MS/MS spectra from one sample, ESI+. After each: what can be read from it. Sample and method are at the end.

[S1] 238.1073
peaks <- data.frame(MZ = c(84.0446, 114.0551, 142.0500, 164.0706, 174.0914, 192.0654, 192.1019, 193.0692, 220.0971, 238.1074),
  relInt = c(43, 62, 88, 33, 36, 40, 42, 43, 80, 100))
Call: The ion is C12H16NO4+. (p = 0.98). It comes off at 0.7 min.

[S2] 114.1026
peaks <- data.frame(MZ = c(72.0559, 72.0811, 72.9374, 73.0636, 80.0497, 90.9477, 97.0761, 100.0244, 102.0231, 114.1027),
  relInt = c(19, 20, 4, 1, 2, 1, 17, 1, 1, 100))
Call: The ion is C5H12N3+. Likely class: Organonitrogen compounds. (p = 1.00). It comes off at 0.8 min.

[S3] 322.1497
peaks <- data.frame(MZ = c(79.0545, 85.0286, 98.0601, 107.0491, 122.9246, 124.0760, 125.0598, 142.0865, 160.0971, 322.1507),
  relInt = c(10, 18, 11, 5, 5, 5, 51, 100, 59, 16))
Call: The ion is C13H24NO8+. (p = 0.99). It comes off at 1.0 min.

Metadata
Instrument: Q Exactive
Study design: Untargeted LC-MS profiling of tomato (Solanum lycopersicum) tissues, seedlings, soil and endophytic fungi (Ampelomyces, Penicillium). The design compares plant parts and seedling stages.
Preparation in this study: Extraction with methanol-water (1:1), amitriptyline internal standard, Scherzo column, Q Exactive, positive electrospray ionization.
Run type: pooled QC
Method: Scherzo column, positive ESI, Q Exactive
Dataset: Tomato Endophyte Positive Mode
Keywords: Tomato, Endophyte
